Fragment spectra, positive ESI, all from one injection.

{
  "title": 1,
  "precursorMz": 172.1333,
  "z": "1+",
  "ions": [[55.0550,2],[59.0499,4],[67.0550,53,"C5H7+"],[68.0583,3],[71.0498,3],[81.0705,6,"C6H9+ loss of C3H9NO2"],[83.0861,5,"C6H11+ loss of C3H7NO2"],[85.0654,3],[91.0548,3],[93.0704,3],[95.0860,7,"C7H11+ loss of C2H7NO2"],[100.1125,3],[107.9508,2],[109.1016,100,"C8H13+ loss of CH5NO2"],[110.1049,9],[111.0808,4,"C7H11O+ loss of C2H7NO"],[119.0858,8,"C9H11+ loss of 2 H2O + NH3"],[130.9666,6],[137.0962,6,"C9H13O+ loss of H2O + NH3"],[148.9771,7],[155.1067,18,"C9H15O2+ loss of NH3"],[172.1332,3,"C9H18NO2+ (precursor)"]]
}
Ion C9H18NO2+, likely [M+NH4]+ of C9H14O2; structure open. (p = 0.95). Elutes at 160 s.

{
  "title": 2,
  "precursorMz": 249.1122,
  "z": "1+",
  "ions": [[95.0861,4,"C7H11+"],[99.0446,1,"C5H7O2+"],[105.0703,2,"C8H9+"],[128.0622,2],[129.0700,6,"C10H9+"],[131.0857,11,"C10H11+"],[133.1013,1,"C10H13+"],[141.0701,2,"C11H9+"],[143.0856,3,"C11H11+"],[144.0569,2],[145.0648,4,"C10H9O+"],[146.0726,1],[149.0962,1,"C10H13O+"],[157.0649,4,"C11H9O+ loss of C3H8O3"],[159.0805,21,"C11H11O+ loss of C3H6O3"],[160.0839,3],[161.0961,7,"C11H13O+ loss of C3H4O3"],[170.0727,2,"C12H10O+•"],[171.0806,4,"C12H11O+ loss of C2H6O3"],[171.1169,1,"C13H15+ loss of CH2O4"],[173.0599,2,"C11H9O2+ loss of C3H8O2"],[173.0965,2,"C12H13O+ loss of C2H4O3"],[187.0755,17,"C12H11O2+ loss of C2H6O2"],[188.0781,2],[189.0910,9,"C12H13O2+ loss of C2H4O2"],[198.0677,1],[199.0758,2,"C13H11O2+ loss of CH6O2"],[204.0782,7,"C12H12O3+•"],[205.0855,1,"C12H13O3+ loss of C2H4O"],[215.1279,2],[216.0781,2,"C13H12O3+•"],[219.1017,3,"C13H15O3+ loss of CH2O"],[221.1171,3,"C13H17O3+ loss of CO"],[231.1016,6,"C14H15O3+ loss of H2O"],[233.1173,1],[249.1122,100,"C14H17O4+ (precursor)"]]
}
Ion formula C14H17O4+; adduct and structure open. (p = 1.00). Elutes at 159 s.

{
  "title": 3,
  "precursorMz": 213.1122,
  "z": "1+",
  "ions": [[55.0550,14,"C4H7+"],[67.0550,7,"C5H7+"],[69.0706,6,"C5H9+"],[79.0549,7,"C6H7+"],[83.0861,46,"C6H11+"],[88.0762,14],[93.0704,13,"C7H9+"],[95.0860,24,"C7H11+"],[99.0445,8,"C5H7O2+"],[100.1125,5],[107.0495,19,"C7H7O+"],[107.0858,9,"C8H11+"],[109.1016,8,"C8H13+"],[111.0808,28,"C7H11O+"],[121.0650,6,"C8H9O+ loss of C3H8O3"],[121.1014,8,"C9H13+ loss of C2H4O4"],[129.0911,7,"C7H13O2+ loss of C4H4O2"],[135.0804,9,"C9H11O+ loss of C2H6O3"],[135.1168,6,"C10H15+ loss of CH2O4"],[137.0963,8,"C9H13O+ loss of C2H4O3"],[139.0754,8,"C8H11O2+ loss of C3H6O2"],[149.0962,6,"C10H13O+ loss of CH2O2 + H2O"],[149.9402,7],[154.1225,12],[155.0704,9,"C8H11O3+ loss of C3H6O"],[155.1066,9,"C9H15O2+ loss of C2H2O2"],[157.0860,22,"C8H13O3+ loss of C3H4O"],[159.1170,7],[163.0754,19,"C10H11O2+ loss of CH6O2"],[167.0703,47,"C9H11O3+ loss of C2H6O"],[175.0966,18,"C8H15O4+ loss of C3H2"],[177.1275,6],[194.1153,10],[195.1015,15,"C11H15O3+ loss of H2O"],[195.1378,6],[213.1122,100,"C11H17O4+ (precursor)"]]
}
Ion formula C11H17O4+; adduct and structure open. (p = 1.00). Elutes at 157 s.

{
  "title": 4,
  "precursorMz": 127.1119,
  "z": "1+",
  "ions": [[55.0550,3],[67.0550,30,"C5H7+ loss of C3H8O"],[69.0706,40,"C5H9+ loss of C3H6O"],[70.0740,2],[71.0499,9,"C4H7O+ loss of C4H8"],[81.0705,10,"C6H9+ loss of C2H6O"],[82.0657,5],[83.0498,4,"C5H7O+ loss of C3H8"],[83.0862,2],[84.9603,5],[86.9932,3],[100.0249,5],[105.0036,5],[109.0288,4],[109.0652,2],[109.1015,100,"C8H13+ loss of H2O"],[110.1049,11],[127.1120,5,"C8H15O+ (precursor)"]]
}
Ion formula C8H15O+; adduct and structure open. (p = 1.00). Elutes at 169 s.
Ranked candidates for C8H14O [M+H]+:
- sulcatone, CC(=O)CCC=C(C)C 0.32
- 5-Octen-2-one, CCC=CCCC(C)=O 0.05
- 5-Methyl-5-hepten-2-one, CC=C(C)CCC(C)=O 0.05
- other 0.58

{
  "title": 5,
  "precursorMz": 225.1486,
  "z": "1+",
  "ions": [[71.0499,27,"C4H7O+"],[81.0705,19,"C6H9+"],[85.0654,15,"C5H9O+"],[93.0704,24,"C7H9+"],[95.0497,19,"C6H7O+"],[95.0861,24,"C7H11+"],[97.0652,15,"C6H9O+"],[99.0446,51,"C5H7O2+"],[99.0809,28,"C6H11O+"],[105.0703,21,"C8H9+"],[107.0860,30,"C8H11+"],[109.0652,21,"C7H9O+"],[109.1015,17,"C8H13+"],[111.0809,15,"C7H11O+"],[113.9640,13],[119.0859,30,"C9H11+"],[121.1015,41,"C9H13+"],[123.0806,64,"C8H11O+"],[125.0964,31,"C8H13O+"],[127.0757,20,"C7H11O2+ loss of C6H10O"],[131.0856,16,"C10H11+ loss of C3H10O3"],[133.1013,21,"C10H13+ loss of C3H8O3"],[135.0805,13,"C9H11O+ loss of C4H10O2"],[137.0961,17,"C9H13O+ loss of C4H8O2"],[141.0911,15,"C8H13O2+ loss of C5H8O"],[147.1167,20,"C11H15+ loss of C2H6O3"],[149.0962,100,"C10H13O+ loss of C3H8O2"],[151.1118,58,"C10H15O+ loss of C3H6O2"],[161.1326,13,"C12H17+ loss of CH2O2 + H2O"],[165.1272,15,"C11H17O+ loss of C2H4O2"],[167.1068,27,"C10H15O2+ loss of C3H6O"],[173.1328,17],[189.1276,21,"C13H17O+ loss of 2 H2O"],[191.1432,14],[207.1381,42,"C13H19O2+ loss of H2O"],[209.1535,36]]
}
Ion formula C13H21O3+; adduct and structure open. (p = 1.00). Elutes at 165 s.

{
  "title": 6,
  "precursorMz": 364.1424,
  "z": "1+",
  "ions": [[76.0222,16,"C2H6NS+"],[81.0705,8,"C6H9+"],[99.0445,7,"C5H7O2+"],[107.0859,9,"C8H11+"],[109.0654,7,"C7H9O+"],[111.0808,14,"C7H11O+"],[119.0858,6,"C9H11+"],[122.0273,100,"C3H8NO2S+"],[123.0808,6,"C8H11O+"],[125.0964,11,"C8H13O+"],[127.1119,6,"C8H15O+"],[133.1015,10,"C10H13+"],[137.0458,30],[143.1068,7,"C8H15O2+"],[151.1119,9,"C10H15O+"],[152.0567,10],[156.0112,12,"C6H6NO2S+"],[161.0960,15,"C11H13O+"],[179.1067,13,"C11H15O2+"],[184.0065,6,"C7H6NO3S+"],[189.0911,12,"C12H13O2+"],[202.0169,21,"C7H8NO4S+"],[207.1017,9,"C12H15O3+"],[225.1123,40,"C12H17O4+"],[229.0893,39,"C11H17O3S+"],[243.1227,7,"C12H19O5+"],[257.0839,7,"C12H17O4S+"],[264.1049,6,"C14H18NO2S+"],[265.1801,8],[282.1155,30,"C14H20NO3S+ loss of CH6O4"],[283.1903,9],[300.1267,6,"C14H22NO4S+ loss of CH2O2 + H2O"],[310.1111,12,"C15H20NO4S+ loss of 3 H2O"],[328.1216,29,"C15H22NO5S+ loss of 2 H2O"],[329.1236,7],[364.1427,32,"C15H26NO7S+ (precursor)"]]
}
Ion C15H26NO7S+, likely [M+H]+ of C15H25NO7S; structure open. Class: Carboxylic acids and derivatives. (p = 0.95). Elutes at 163 s.

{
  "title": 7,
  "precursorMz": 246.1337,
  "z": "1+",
  "ions": [[81.0705,6,"C6H9+"],[95.0861,6,"C7H11+"],[99.0447,6,"C5H7O2+"],[99.0809,5,"C6H11O+"],[101.0601,5,"C5H9O2+"],[107.0860,5,"C8H11+"],[109.0652,6,"C7H9O+"],[119.0858,7,"C9H11+"],[121.1014,6,"C9H13+"],[123.0807,15,"C8H11O+"],[124.0872,50],[133.1013,6,"C10H13+"],[137.0962,9,"C9H13O+"],[141.0909,10,"C8H13O2+"],[147.1168,9],[149.0962,6,"C10H13O+ loss of CH7NO4"],[151.1117,8,"C10H15O+ loss of CH5NO4"],[159.0806,9],[165.0911,11,"C10H13O2+ loss of CH7NO3"],[167.1067,5,"C10H15O2+ loss of CH5NO3"],[169.0860,100,"C9H13O3+ loss of C2H7NO2"],[170.0892,12],[177.0914,11],[183.1017,44,"C10H15O3+ loss of CH5NO2"],[184.1054,6],[189.0911,13],[193.0861,29,"C11H13O3+ loss of 2 H2O + NH3"],[193.1224,7],[195.1017,8],[201.1124,5,"C10H17O4+ loss of CH3NO"],[211.0967,33,"C11H15O4+ loss of H2O + NH3"],[211.1330,11],[213.1123,13],[224.9273,15],[229.1072,46,"C11H17O5+ loss of NH3"],[230.1107,8]]
}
Ion C11H20NO5+, likely [M+NH4]+ of C11H16O5; structure open. (p = 0.94). Elutes at 156 s.

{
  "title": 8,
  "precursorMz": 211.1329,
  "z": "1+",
  "ions": [[67.0550,13,"C5H7+"],[71.0499,26,"C4H7O+"],[81.0705,35,"C6H9+"],[93.0704,29,"C7H9+"],[95.0496,15,"C6H7O+"],[95.0860,72,"C7H11+"],[97.0653,20,"C6H9O+"],[99.0445,39,"C5H7O2+"],[105.0339,21,"C7H5O+"],[105.0703,17,"C8H9+"],[107.0859,35,"C8H11+"],[109.0651,24,"C7H9O+"],[109.1015,16,"C8H13+"],[111.0807,17,"C7H11O+"],[113.0601,17,"C6H9O2+ loss of C6H10O"],[119.0857,20,"C9H11+ loss of C3H8O3"],[121.0649,18,"C8H9O+ loss of C4H10O2"],[123.0806,25,"C8H11O+ loss of C4H8O2"],[125.0599,100,"C7H9O2+ loss of C5H10O"],[125.0963,13,"C8H13O+ loss of C4H6O2"],[133.1013,24,"C10H13+ loss of C2H6O3"],[135.0806,18,"C9H11O+ loss of C3H8O2"],[147.1170,26,"C11H15+ loss of CH2O2 + H2O"],[149.0596,28,"C9H9O2+ loss of C3H10O"],[149.0964,20,"C10H13O+ loss of C2H6O2"],[151.1119,23,"C10H15O+ loss of C2H4O2"],[153.0909,24,"C9H13O2+ loss of C3H6O"],[165.1275,38,"C11H17O+ loss of CH2O2"],[175.1120,24,"C12H15O+ loss of 2 H2O"],[187.9169,22],[193.0859,15],[193.1225,71,"C12H17O2+ loss of H2O"],[193.9298,19],[194.1154,36],[194.1258,14],[211.1328,29,"C12H19O3+ (precursor)"]]
}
Ion formula C12H19O3+; adduct and structure open. (p = 1.00). Elutes at 165 s.

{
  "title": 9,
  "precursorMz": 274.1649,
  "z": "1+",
  "ions": [[93.0704,10,"C7H9+"],[95.0497,22,"C6H7O+"],[95.0861,22,"C7H11+"],[97.0652,11,"C6H9O+"],[99.0445,29,"C5H7O2+"],[101.0603,12,"C5H9O2+"],[107.0861,12,"C8H11+"],[109.0652,21,"C7H9O+"],[109.1017,13,"C8H13+"],[111.0807,19,"C7H11O+"],[119.0858,13,"C9H11+"],[123.0807,20,"C8H11O+"],[125.0599,9,"C7H9O2+"],[125.0962,19,"C8H13O+"],[133.1013,14,"C10H13+"],[135.1172,9,"C10H15+"],[137.0961,23,"C9H13O+"],[141.0547,20,"C7H9O3+"],[141.0908,12,"C8H13O2+"],[149.0962,9,"C10H13O+"],[151.1118,9,"C10H15O+"],[153.0911,19,"C9H13O2+"],[165.0913,11,"C10H13O2+"],[179.1064,9,"C11H15O2+ loss of C2H9NO3"],[193.1222,17,"C12H17O2+ loss of CH7NO3"],[193.9297,12],[195.1019,15,"C11H15O3+ loss of C2H9NO2"],[195.1379,13,"C12H19O2+ loss of CH5NO3"],[211.1326,33,"C12H19O3+ loss of CH5NO2"],[215.1279,100,"C11H19O4+ loss of C2H5NO"],[216.1314,15],[221.1174,15,"C13H17O3+ loss of 2 H2O + NH3"],[223.1330,19],[229.9282,17],[239.1274,24,"C13H19O4+ loss of H2O + NH3"],[274.1644,8,"C13H24NO5+ (precursor)"]]
}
Ion C13H24NO5+, likely [M+NH4]+ of C13H20O5; structure open. (p = 0.90). Elutes at 155 s.

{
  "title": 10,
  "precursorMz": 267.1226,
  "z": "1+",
  "ions": [[55.9352,6],[72.9379,7],[85.0655,6,"C5H9O+"],[90.9483,10],[99.0444,13,"C5H7O2+"],[107.0860,9,"C8H11+"],[109.0651,9,"C7H9O+"],[121.1014,7,"C9H13+"],[123.0807,7,"C8H11O+"],[127.0756,6,"C7H11O2+"],[131.0858,13,"C10H11+"],[135.0805,7,"C9H11O+"],[143.0857,6,"C11H11+"],[145.1010,9,"C11H13+"],[149.0963,6,"C10H13O+"],[159.0806,15,"C11H11O+"],[161.0956,8,"C11H13O+"],[161.1328,7,"C12H17+"],[171.1169,10,"C13H15+ loss of CH4O5"],[173.0962,11,"C12H13O+ loss of C2H6O4"],[185.1325,8],[187.0752,17,"C12H11O2+ loss of C2H8O3"],[189.0906,7,"C12H13O2+ loss of C2H6O3"],[189.1272,12,"C13H17O+ loss of CH2O4"],[191.1068,15,"C12H15O2+ loss of C2H4O3"],[203.1430,7],[204.0784,6],[221.1538,10],[231.1016,6,"C14H15O3+ loss of 2 H2O"],[231.1380,24],[245.0310,25],[246.0293,16],[249.1121,100,"C14H17O4+ loss of H2O"],[249.1474,13],[250.1156,19],[267.1203,23,"C14H19O5+ (precursor)"]]
}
Ion C14H19O5+, likely [M+H]+ of C14H18O5; structure open. (p = 0.76). Elutes at 160 s.

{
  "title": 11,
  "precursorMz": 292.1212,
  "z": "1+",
  "ions": [[55.0550,3],[67.0549,4,"C5H7+"],[71.0862,16,"C5H11+"],[76.0222,12,"C2H6NS+"],[79.0549,7,"C6H7+"],[81.0705,3],[93.0704,7,"C7H9+"],[97.0289,3],[99.0445,13,"C5H7O2+"],[99.0809,26,"C6H11O+"],[101.0238,3],[105.0009,7,"C3H5O2S+"],[107.0496,3],[107.0859,26,"C8H11+"],[111.0444,6,"C6H7O2+"],[117.0701,6,"C9H9+"],[122.0273,100,"C3H8NO2S+"],[123.0305,5],[124.0230,3],[125.0963,6,"C8H13O+"],[132.0115,12,"C4H6NO2S+"],[135.0806,27,"C9H11O+"],[136.0838,3],[153.0910,22,"C9H13O2+"],[154.0944,2],[171.1016,41,"C9H15O3+"],[172.1049,4],[175.0788,4,"C8H15O2S+"],[203.0737,51,"C9H15O3S+ loss of C3H7NO2"],[204.0772,6],[228.1053,10,"C11H18NO2S+ loss of CH2O2 + H2O"],[246.1157,3],[256.1002,4,"C12H18NO3S+ loss of 2 H2O"],[274.1107,21,"C12H20NO4S+ loss of H2O"],[275.1141,3],[292.1212,17,"C12H22NO5S+ (precursor)"]]
}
Ion C12H22NO5S+, likely [M+H]+ of C12H21NO5S; structure open. Class: Carboxylic acids and derivatives. (p = 0.99). Elutes at 168 s.

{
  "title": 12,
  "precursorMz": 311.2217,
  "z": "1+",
  "ions": [[69.0342,23,"C4H5O+"],[71.0499,20,"C4H7O+"],[73.0291,15,"C3H5O2+"],[81.0705,16,"C6H9+"],[85.0654,17,"C5H9O+"],[89.0602,60],[93.0704,18,"C7H9+"],[95.0496,18,"C6H7O+"],[95.0860,30,"C7H11+"],[99.0446,35,"C5H7O2+"],[99.0809,21,"C6H11O+"],[107.0859,36,"C8H11+"],[109.0650,24,"C7H9O+"],[109.1015,23,"C8H13+"],[121.1014,18,"C9H13+"],[123.0807,34,"C8H11O+"],[125.0599,19,"C7H9O2+"],[125.0963,100,"C8H13O+"],[127.0756,17,"C7H11O2+"],[127.1119,39,"C8H15O+"],[133.0860,42],[135.0806,18,"C9H11O+"],[147.1168,20,"C11H15+"],[149.0597,24,"C9H9O2+"],[149.0962,22,"C10H13O+"],[151.0754,23,"C9H11O2+"],[151.1118,16,"C10H15O+"],[153.0912,19,"C9H13O2+"],[155.1066,30,"C9H15O2+"],[165.1276,19,"C11H17O+"],[167.1068,31,"C10H15O2+"],[169.1225,14,"C10H17O2+"],[189.1275,28],[209.1172,51,"C12H17O3+"],[253.1434,14,"C14H21O4+ loss of C4H10"],[275.2004,15,"C18H27O2+ loss of 2 H2O"]]
}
Ion C18H31O4+, likely [M+H]+ of C18H30O4; structure open. (p = 0.92). Elutes at 167 s.

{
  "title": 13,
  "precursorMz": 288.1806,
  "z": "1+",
  "ions": [[59.0500,67,"C3H7O+"],[71.0499,24,"C4H7O+"],[74.0971,13,"C4H12N+"],[81.0705,18,"C6H9+"],[95.0497,24,"C6H7O+"],[95.0861,26,"C7H11+"],[99.0445,55,"C5H7O2+"],[101.0603,16,"C5H9O2+"],[107.0859,29,"C8H11+"],[109.0652,21,"C7H9O+"],[109.1014,16,"C8H13+"],[113.0601,14,"C6H9O2+"],[119.0857,14,"C9H11+"],[123.0807,37,"C8H11O+"],[125.0963,21,"C8H13O+"],[127.0754,16,"C7H11O2+"],[137.0962,16,"C9H13O+"],[139.0755,14,"C8H11O2+"],[141.0912,37,"C8H13O2+"],[143.1069,42,"C8H15O2+"],[149.0962,34,"C10H13O+"],[167.1071,23,"C10H15O2+"],[169.0861,14,"C9H13O3+"],[173.1325,13,"C13H17+"],[191.1433,25,"C13H19O+ loss of CH7NO4"],[207.1382,27,"C13H19O2+ loss of CH7NO3"],[208.8830,18],[209.1177,23,"C12H17O3+ loss of C2H9NO2"],[209.1538,100,"C13H21O2+ loss of CH5NO3"],[225.1483,43,"C13H21O3+ loss of CH5NO2"],[227.1281,14,"C12H19O4+ loss of C2H7NO"],[227.1642,59,"C13H23O3+ loss of CH3NO2"],[243.1591,24,"C13H23O4+ loss of CH3NO"],[253.1436,31,"C14H21O4+ loss of H2O + NH3"],[264.8734,16],[288.1808,14,"C14H26NO5+ (precursor)"]]
}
Ion formula C14H26NO5+; adduct and structure open. (p = 0.97). Elutes at 167 s.

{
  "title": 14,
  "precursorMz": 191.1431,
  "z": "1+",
  "ions": [[69.0705,10,"C5H9+"],[71.0498,7,"C4H7O+"],[81.0705,11,"C6H9+"],[91.0548,13,"C7H7+"],[93.0704,19,"C7H9+ loss of C6H10O"],[95.0861,14,"C7H11+ loss of C6H8O"],[97.0653,7,"C6H9O+ loss of C7H10"],[105.0705,23,"C8H9+ loss of C5H10O"],[105.9633,25],[107.0859,24,"C8H11+ loss of C5H8O"],[107.9603,17],[109.0653,9,"C7H9O+ loss of C6H10"],[109.1016,18,"C8H13+ loss of C5H6O"],[110.0090,9],[119.0858,27,"C9H11+ loss of C4H8O"],[121.0650,6,"C8H9O+ loss of C5H10"],[121.1015,8,"C9H13+ loss of C4H6O"],[128.0194,55],[131.0859,32,"C10H11+ loss of C3H8O"],[133.1013,100,"C10H13+ loss of C3H6O"],[134.1046,10],[135.0806,52,"C9H11O+ loss of C4H8"],[139.9821,9],[145.1012,19,"C11H13+ loss of C2H6O"],[147.1168,18,"C11H15+ loss of C2H4O"],[149.0962,13,"C10H13O+ loss of C3H6"],[149.1328,26,"C11H17+ loss of C2H2O"],[149.9532,6],[158.1092,7],[167.9505,6],[167.9769,11],[173.0965,8],[173.1326,72,"C13H17+ loss of H2O"],[174.1362,10],[175.1118,6,"C12H15O+ loss of CH4"],[191.1431,87,"C13H19O+ (precursor)"]]
}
Ion formula C13H19O+; adduct and structure open. (p = 1.00). Elutes at 171 s.

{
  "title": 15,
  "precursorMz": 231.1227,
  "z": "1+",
  "ions": [[55.0186,2,"C3H3O+"],[55.0550,26,"C4H7+"],[57.0343,12],[67.0550,3,"C5H7+"],[69.0706,14,"C5H9+"],[79.0548,3,"C6H7+"],[83.0861,100,"C6H11+"],[84.0895,6],[87.0809,2,"C5H11O+"],[93.0704,7,"C7H9+"],[95.0860,7,"C7H11+"],[97.0653,2,"C6H9O+"],[111.0808,50,"C7H11O+"],[112.0842,4],[121.0649,4,"C8H9O+"],[121.1014,6],[129.0912,11,"C7H13O2+"],[139.0754,10,"C8H11O2+ loss of C3H8O3"],[149.0960,4,"C10H13O+ loss of CH6O4"],[157.0860,42,"C8H13O3+ loss of C3H6O2"],[158.0894,4],[167.1066,4,"C10H15O2+ loss of CH2O2 + H2O"],[170.1175,4],[175.0965,61,"C8H15O4+ loss of C3H4O"],[176.0999,6],[184.1697,3],[213.1121,44,"C11H17O4+ loss of H2O"],[214.1155,7],[231.1227,45,"C11H19O5+ (precursor)"]]
}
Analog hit: Suberyl glycine | O=C(O)CCCCCCC(=O)NCC(=O)O | [M+H]+ | delta -0.9952 | +CH -N. Likely C11H18O5, observed as [M+H]+. The formula is firmer than the structure. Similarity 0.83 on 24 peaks. Elutes at 156 s.

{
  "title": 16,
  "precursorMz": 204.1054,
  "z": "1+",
  "ions": [[55.0550,14,"C4H7+"],[55.9352,12],[58.9958,23,"C2H3S+"],[62.0607,10,"C2H8NO+"],[71.0863,26,"C5H11+"],[73.0113,11,"C3H5S+"],[81.0705,47,"C6H9+"],[83.0860,11,"C6H11+"],[86.0970,12,"C5H12N+"],[88.0220,11,"C3H6NS+"],[90.9483,11],[91.8875,12],[97.0654,11,"C6H9O+"],[99.0809,13,"C6H11O+"],[100.1126,83,"C6H14N+"],[105.0009,11,"C3H5O2S+ loss of C6H13N"],[105.9353,12],[109.0652,41,"C7H9O+ loss of C2H9NOS"],[113.9639,21],[115.0581,16,"C6H11S+ loss of C3H7NO2"],[116.0532,16,"C5H10NS+ loss of C4H8O2"],[123.0806,19,"C8H11O+ loss of CH7NOS"],[127.0756,11,"C7H11O2+ loss of C2H7NS"],[128.9509,62],[135.9454,14],[145.1014,10],[146.9614,21],[158.0999,36,"C8H16NS+ loss of CH2O2"],[163.9403,29],[169.0858,40],[176.9718,33],[187.0788,100,"C9H15O2S+ loss of NH3"],[187.1125,10],[188.0824,13],[194.9825,11],[204.1054,62,"C9H18NO2S+ (precursor)"]]
}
Ion C9H18NO2S+, likely [M+H]+ of C9H17NO2S; structure open. Class: Carboxylic acids and derivatives. (p = 0.95). Elutes at 166 s.
Ranked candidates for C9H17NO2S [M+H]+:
- 2-pentyl-1,3-thiazolidine-4-carboxylic acid, CCCCCC1NC(C(=O)O)CS1 0.23
- 2-pentan-2-yl-1,3-thiazolidine-4-carboxylic acid, CCCC(C)C1NC(C(=O)O)CS1 0.19
- other 0.58

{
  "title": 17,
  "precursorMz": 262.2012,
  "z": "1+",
  "ions": [[71.0498,11,"C4H7O+"],[85.0654,8,"C5H9O+"],[93.0704,4,"C7H9+"],[95.0860,5,"C7H11+"],[99.0445,10,"C5H7O2+"],[99.0809,11,"C6H11O+"],[105.0703,2],[107.0859,5,"C8H11+"],[109.1015,100,"C8H13+"],[110.1048,10],[119.0858,4],[121.1014,8,"C9H13+"],[123.0806,21,"C8H11O+"],[123.1170,3],[125.0963,3],[127.0756,10,"C7H11O2+"],[127.1119,81,"C8H15O+"],[128.1152,8],[131.0856,2],[133.1013,9,"C10H13+"],[135.0805,3],[137.0962,3],[139.1118,4,"C9H15O+"],[149.1325,10,"C11H17+"],[151.1118,33,"C10H15O+"],[152.1151,4],[153.0909,2],[167.1430,7,"C11H19O+ loss of C2H9NO3"],[169.1223,11,"C10H17O2+ loss of C3H11NO2"],[173.1325,10,"C13H17+ loss of H11NO4"],[191.1430,20,"C13H19O+ loss of H9NO3"],[192.1463,4],[209.1536,69,"C13H21O2+ loss of 2 H2O + NH3"],[210.1569,11],[227.1641,94,"C13H23O3+ loss of H2O + NH3"],[228.1675,15]]
}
Ion C13H28NO4+, likely [M+NH4]+ of C13H24O4; structure open. (p = 0.99). Elutes at 169 s.
Ranked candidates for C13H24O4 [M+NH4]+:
- CC(=O)CCC(O)C1(C)CCC(C(C)(C)O)O1 0.11
- other 0.89

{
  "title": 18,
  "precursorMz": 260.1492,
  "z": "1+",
  "ions": [[71.0498,12,"C4H7O+"],[85.0653,8,"C5H9O+"],[93.0704,7,"C7H9+"],[95.0860,11,"C7H11+"],[99.0445,21,"C5H7O2+"],[99.0809,11,"C6H11O+"],[101.0601,7,"C5H9O2+"],[109.1015,100,"C8H13+"],[119.0858,11,"C9H11+"],[121.1014,10,"C9H13+"],[123.0807,36,"C8H11O+"],[125.0962,7,"C8H13O+"],[127.0755,12,"C7H11O2+"],[127.1119,74,"C8H15O+"],[133.1013,11,"C10H13+"],[137.0962,7,"C9H13O+"],[139.1117,12,"C9H15O+"],[143.1067,7,"C8H15O2+"],[147.0805,9,"C10H11O+"],[149.1325,11,"C11H17+"],[151.1118,36,"C10H15O+"],[161.0961,8,"C11H13O+ loss of CH9NO4"],[165.0911,18,"C10H13O2+ loss of C2H9NO3"],[169.1224,11,"C10H17O2+ loss of C2H5NO3"],[173.1324,10],[179.1066,16,"C11H15O2+ loss of CH7NO3"],[183.1016,61,"C10H15O3+ loss of C2H7NO2"],[184.1050,8],[191.1431,21],[207.1016,45,"C12H15O3+ loss of 2 H2O + NH3"],[208.1049,9],[209.1536,65],[218.1651,7],[225.1122,15,"C12H17O4+ loss of H2O + NH3"],[227.1641,96],[243.1227,39,"C12H19O5+ loss of NH3"]]
}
Ion C12H22NO5+, likely [M+NH4]+ of C12H18O5; structure open. (p = 0.97). Elutes at 168 s.

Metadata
Source: Homo sapiens
Acquired on: Q Exactive
Study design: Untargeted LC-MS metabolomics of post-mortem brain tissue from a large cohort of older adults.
Material: brain tissue
Project: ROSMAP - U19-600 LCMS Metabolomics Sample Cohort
